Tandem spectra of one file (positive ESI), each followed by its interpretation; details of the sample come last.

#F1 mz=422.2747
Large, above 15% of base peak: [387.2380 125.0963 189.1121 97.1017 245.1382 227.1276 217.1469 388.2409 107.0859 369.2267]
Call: The ion is C20H40NO8+. Class: Fatty Acyls. Elutes at 233 s.

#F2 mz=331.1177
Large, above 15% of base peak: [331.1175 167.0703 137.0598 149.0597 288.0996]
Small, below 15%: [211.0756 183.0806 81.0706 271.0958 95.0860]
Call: C18H19O6+; most likely C18H18O6 as [M+H]+. No structure assigned. Elutes at 237 s.

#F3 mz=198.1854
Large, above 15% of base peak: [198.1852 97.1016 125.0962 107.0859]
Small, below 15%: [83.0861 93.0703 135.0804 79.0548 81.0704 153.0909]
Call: The ion is C12H24NO+. Elutes at 240 s.

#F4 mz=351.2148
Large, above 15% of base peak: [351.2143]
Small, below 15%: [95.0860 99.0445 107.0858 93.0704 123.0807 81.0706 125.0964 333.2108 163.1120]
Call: The ion is C18H32NaO5+. This ion alone may not settle the call. Elutes at 240 s.

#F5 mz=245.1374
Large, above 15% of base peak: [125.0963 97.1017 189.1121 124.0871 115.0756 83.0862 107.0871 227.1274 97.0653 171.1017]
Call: Unassigned. Elutes at 244 s.

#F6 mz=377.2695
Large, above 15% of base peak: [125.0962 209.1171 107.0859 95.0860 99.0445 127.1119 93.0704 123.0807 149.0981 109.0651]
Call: Formula only (level 4): ion C23H37O4+; adduct uncertain. Elutes at 253 s.

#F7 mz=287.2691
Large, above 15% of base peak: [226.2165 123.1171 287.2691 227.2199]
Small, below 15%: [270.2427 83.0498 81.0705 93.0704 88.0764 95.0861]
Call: C16H35N2O2+; most likely C16H34N2O2 as [M+H]+. No structure assigned. Elutes at 255 s.
Chance of each structure for C16H34N2O2 [M+H]+: N-[2-(2-hydroxyethylamino)ethyl]dodecanamide, CCCCCCCCCCCC(=O)NCCNCCO: 0.24 | something else: 0.76

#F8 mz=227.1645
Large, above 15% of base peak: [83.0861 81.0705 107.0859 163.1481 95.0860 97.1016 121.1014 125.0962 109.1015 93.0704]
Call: [M+H-H2O]+, C13H24O4, O=C(O)CCCCCCCCCCCC(=O)O, Brassylic acid [level 2] Branching and double-bond position are not determined by this spectrum. Elutes at 260 s.

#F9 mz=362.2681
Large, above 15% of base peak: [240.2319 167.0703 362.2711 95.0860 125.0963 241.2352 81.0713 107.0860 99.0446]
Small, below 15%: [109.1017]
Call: The ion is C22H36NO3+. Elutes at 260 s.

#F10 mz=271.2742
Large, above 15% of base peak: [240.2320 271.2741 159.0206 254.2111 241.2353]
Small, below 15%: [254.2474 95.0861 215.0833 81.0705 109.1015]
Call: C16H35N2O+; most likely C16H34N2O as [M+H]+. No structure assigned. Elutes at 264 s.
Chance of each structure for C16H34N2O [M+H]+: N-[3-(methylamino)propyl]dodecanamide, CCCCCCCCCCCC(=O)NCCCNC: 0.25 | something else: 0.75

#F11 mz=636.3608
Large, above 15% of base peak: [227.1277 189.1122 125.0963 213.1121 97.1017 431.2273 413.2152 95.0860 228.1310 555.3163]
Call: C30H54NO13+; most likely C30H50O13 as [M+NH4]+. No structure assigned. Elutes at 272 s.

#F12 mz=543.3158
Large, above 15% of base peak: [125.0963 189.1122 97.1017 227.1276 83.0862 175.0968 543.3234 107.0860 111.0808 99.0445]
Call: Tentative composition C28H47O10+. Elutes at 279 s.

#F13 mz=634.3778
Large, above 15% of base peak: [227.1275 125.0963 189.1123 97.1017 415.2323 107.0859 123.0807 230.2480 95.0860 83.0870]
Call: The ion is C31H56NO12+. Elutes at 286 s.

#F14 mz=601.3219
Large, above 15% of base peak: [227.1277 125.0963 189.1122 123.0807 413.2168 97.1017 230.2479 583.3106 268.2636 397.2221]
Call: C30H49O12+; most likely C30H48O12 as [M+H]+. No structure assigned. Elutes at 289 s.

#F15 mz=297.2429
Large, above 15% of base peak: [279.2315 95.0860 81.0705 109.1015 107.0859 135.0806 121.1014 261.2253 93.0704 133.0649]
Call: The ion is C18H33O3+. Elutes at 294 s.

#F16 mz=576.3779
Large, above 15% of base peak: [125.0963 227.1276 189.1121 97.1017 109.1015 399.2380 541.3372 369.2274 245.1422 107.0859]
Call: The ion is C29H54NO10+. Elutes at 301 s.

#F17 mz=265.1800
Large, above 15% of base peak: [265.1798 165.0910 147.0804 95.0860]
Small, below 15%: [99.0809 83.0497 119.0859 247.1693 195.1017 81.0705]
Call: The ion is C16H25O3+. Elutes at 308 s.

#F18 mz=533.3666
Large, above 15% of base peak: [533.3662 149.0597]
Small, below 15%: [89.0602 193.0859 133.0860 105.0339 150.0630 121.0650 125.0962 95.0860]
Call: C26H54NaO9+; most likely C26H54O9 as [M+Na]+. No structure assigned. Class: Organooxygen compounds. This ion alone may not settle the call. Elutes at 313 s.

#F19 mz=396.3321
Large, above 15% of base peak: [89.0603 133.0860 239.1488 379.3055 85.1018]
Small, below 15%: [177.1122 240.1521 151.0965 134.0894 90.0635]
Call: C20H46NO6+; most likely C20H42O6 as [M+NH4]+. No structure assigned. Class: Organooxygen compounds. Elutes at 315 s.
Chance of each structure for C20H42O6 [M+NH4]+: 2-[2-[2-[2-(2-decoxyethoxy)ethoxy]ethoxy]ethoxy]ethanol, CCCCCCCCCCOCCOCCOCCOCCOCCO: 0.52 | CCCCC(C)CCCCOCCOCCOCCOCCOCCO: 0.06 | CCCCCCC(C)CCOCCOCCOCCOCCOCCO: 0.05 | CC(C)CCCCCCCOCCOCCOCCOCCOCCO: 0.04 | CCCCCC(C)CCCOCCOCCOCCOCCOCCO: 0.04 | something else: 0.29

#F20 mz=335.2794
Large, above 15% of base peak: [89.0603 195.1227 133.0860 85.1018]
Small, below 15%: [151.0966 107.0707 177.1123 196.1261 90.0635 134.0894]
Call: C18H39O5+; most likely C18H38O5 as [M+H]+. No structure assigned. Class: Organooxygen compounds. Elutes at 316 s.
Chance of each structure for C18H38O5 [M+H]+: 2-[2-[2-(2-decoxyethoxy)ethoxy]ethoxy]ethanol, CCCCCCCCCCOCCOCCOCCOCCO: 0.30 | 2-[2-[2-[2-(3-methylnonoxy)ethoxy]ethoxy]ethoxy]ethanol, CCCCCCC(C)CCOCCOCCOCCOCCO: 0.07 | 2-[2-[2-[2-(8-methylnonoxy)ethoxy]ethoxy]ethoxy]ethanol, CC(C)CCCCCCCOCCOCCOCCOCCO: 0.06 | 2-[2-[2-[2-(7-methylnonoxy)ethoxy]ethoxy]ethoxy]ethanol, CCC(C)CCCCCCOCCOCCOCCOCCO: 0.03 | something else: 0.54

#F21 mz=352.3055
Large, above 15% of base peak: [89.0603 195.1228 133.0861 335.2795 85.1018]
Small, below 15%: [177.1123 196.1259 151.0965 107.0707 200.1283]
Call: C18H42NO5+; most likely C18H38O5 as [M+NH4]+. No structure assigned. Class: Organooxygen compounds. Elutes at 316 s.
Chance of each structure for C18H38O5 [M+NH4]+: 2-[2-[2-(2-decoxyethoxy)ethoxy]ethoxy]ethanol, CCCCCCCCCCOCCOCCOCCOCCO: 0.37 | 2-[2-[2-[2-(8-methylnonoxy)ethoxy]ethoxy]ethoxy]ethanol, CC(C)CCCCCCCOCCOCCOCCOCCO: 0.05 | something else: 0.58

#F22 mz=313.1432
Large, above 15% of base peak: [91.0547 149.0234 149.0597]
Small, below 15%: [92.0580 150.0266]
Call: Benzyl butyl phthalate, CCCCOC(=O)c1ccccc1C(=O)OCc1ccccc1 or a close isomer (C19H20O4, [M+H]+). Elutes at 324 s.
Chance of each structure for C19H20O4 [M+H]+: Benzyl butyl phthalate, CCCCOC(=O)c1ccccc1C(=O)OCc1ccccc1: 0.95 | something else: 0.05

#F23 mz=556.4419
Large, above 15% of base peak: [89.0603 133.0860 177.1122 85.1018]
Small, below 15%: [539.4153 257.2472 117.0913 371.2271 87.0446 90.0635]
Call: The ion is C28H62NO9+. Class: Organooxygen compounds. Elutes at 326 s.

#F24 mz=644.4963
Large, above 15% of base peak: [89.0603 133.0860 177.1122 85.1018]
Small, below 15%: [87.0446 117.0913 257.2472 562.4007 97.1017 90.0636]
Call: The ion is C32H70NO11+. Class: Organooxygen compounds. Elutes at 328 s.

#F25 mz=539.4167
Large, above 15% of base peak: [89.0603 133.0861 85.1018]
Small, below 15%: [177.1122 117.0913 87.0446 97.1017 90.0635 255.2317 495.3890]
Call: C28H59O9+; most likely C28H58O9 as [M+H]+. No structure assigned. Elutes at 332 s.
Chance of each structure for C28H58O9 [M+H]+: Octaethylene glycol monododecyl ether, CCCCCCCCCCCCOCCOCCOCCOCCOCCOCCOCCOCCO: 0.47 | CC(C)CC(C)CC(CC(C)C)OCCOCCOCCOCCOCCOCCOCCOCCO: 0.05 | something else: 0.48

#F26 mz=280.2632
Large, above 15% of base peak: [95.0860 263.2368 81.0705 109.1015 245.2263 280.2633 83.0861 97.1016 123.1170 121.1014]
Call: The ion is C18H34NO+. Class: Fatty Acyls. Elutes at 335 s.

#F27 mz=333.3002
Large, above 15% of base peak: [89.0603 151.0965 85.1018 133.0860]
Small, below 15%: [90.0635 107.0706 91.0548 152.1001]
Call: The ion is C19H41O4+. Class: Organooxygen compounds. Elutes at 336 s.

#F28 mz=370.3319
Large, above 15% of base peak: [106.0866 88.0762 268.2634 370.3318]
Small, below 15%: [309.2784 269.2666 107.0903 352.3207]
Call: Tentative: FA 18:1 amide of diethanolamine (C22H43NO3, [M+H]+). (N-acyl amide). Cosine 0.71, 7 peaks. Elutes at 337 s.

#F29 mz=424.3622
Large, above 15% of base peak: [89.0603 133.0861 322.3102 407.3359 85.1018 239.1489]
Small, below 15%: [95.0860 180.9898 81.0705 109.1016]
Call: The ion is C22H50NO6+. Class: Organooxygen compounds. Elutes at 338 s.

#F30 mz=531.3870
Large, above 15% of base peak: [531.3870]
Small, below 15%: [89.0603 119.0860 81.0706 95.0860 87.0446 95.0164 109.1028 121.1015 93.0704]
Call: C27H56NaO8+; most likely C27H56O8 as [M+Na]+. No structure assigned. Class: Organooxygen compounds. This ion alone may not settle the call. Elutes at 340 s.

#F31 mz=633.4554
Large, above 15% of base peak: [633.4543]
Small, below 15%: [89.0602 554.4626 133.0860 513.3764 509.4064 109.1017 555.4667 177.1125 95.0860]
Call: C32H66NaO10+; most likely C32H66O10 as [M+Na]+. No structure assigned. Class: Organooxygen compounds. This ion alone may not settle the call. Elutes at 345 s.

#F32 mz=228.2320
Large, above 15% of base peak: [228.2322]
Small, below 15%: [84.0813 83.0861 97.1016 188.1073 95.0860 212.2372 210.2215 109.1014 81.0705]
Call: C14H30NO+; most likely C14H29NO as [M+H]+. No structure assigned. Elutes at 345 s.
Chance of each structure for C14H29NO [M+H]+: N-tetradecylidenehydroxylamine, CCCCCCCCCCCCCC=NO: 0.19 | something else: 0.81

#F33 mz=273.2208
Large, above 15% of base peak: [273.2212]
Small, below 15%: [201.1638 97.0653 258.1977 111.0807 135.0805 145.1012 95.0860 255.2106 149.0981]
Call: C19H29O+; most likely C19H28O as [M+H]+. No structure assigned. Elutes at 346 s.

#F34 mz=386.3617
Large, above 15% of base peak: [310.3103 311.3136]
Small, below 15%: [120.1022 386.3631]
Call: C23H48NO3+; most likely C23H47NO3 as [M+H]+. No structure assigned. Class: Fatty Acyls. Elutes at 348 s.
Chance of each structure for C23H47NO3 [M+H]+: N-[2-(2-methoxyethoxy)ethyl]octadecanamide, CCCCCCCCCCCCCCCCCC(=O)NCCOCCOC: 0.25 | something else: 0.75

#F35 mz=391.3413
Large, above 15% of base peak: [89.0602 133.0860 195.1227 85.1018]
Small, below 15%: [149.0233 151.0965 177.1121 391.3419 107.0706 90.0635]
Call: The ion is C22H47O5+. Class: Organooxygen compounds. Elutes at 348 s.

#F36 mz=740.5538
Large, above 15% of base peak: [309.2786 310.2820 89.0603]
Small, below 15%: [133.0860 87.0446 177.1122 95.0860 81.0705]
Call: C38H78NO12+; most likely C38H74O12 as [M+NH4]+. No structure assigned. Class: Fatty Acyls. Elutes at 351 s.
Chance of each structure for C38H74O12 [M+NH4]+: CCCCCCCCC=CCCCCCCCC(=O)OCCOCCOCCOCCOCCOCCOCCOCCOCCOCCO (in silico): 0.22 | something else: 0.78

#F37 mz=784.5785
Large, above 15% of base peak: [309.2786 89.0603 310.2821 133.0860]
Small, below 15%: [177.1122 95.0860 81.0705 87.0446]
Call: C40H82NO13+; most likely C40H78O13 as [M+NH4]+. No structure assigned. Elutes at 352 s.
Chance of each structure for C40H78O13 [M+NH4]+: CCCCCCCCC=CCCCCCCCC(=O)OCCOCCOCCOCCOCCOCCOCCOCCOCCOCCOCCO (in silico): 0.20 | something else: 0.80

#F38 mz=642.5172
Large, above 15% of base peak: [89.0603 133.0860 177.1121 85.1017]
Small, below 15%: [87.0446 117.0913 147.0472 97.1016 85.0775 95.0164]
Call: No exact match. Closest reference: Polidocanol, CCCCCCCCCCCCOCCOCCOCCOCCOCCOCCOCCOCCOCCO ([M+NH4]+ 600.4681), shifted by +42.0470 (+C3H6). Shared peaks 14, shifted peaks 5. Likely C33H68O10, observed as [M+NH4]+. The link is tentative. Elutes at 354 s.

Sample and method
Species: Homo sapiens
Instrument: Q Exactive
Preparation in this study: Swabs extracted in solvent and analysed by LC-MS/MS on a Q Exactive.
Material: skin swab
Project: MS Group 3 through 3
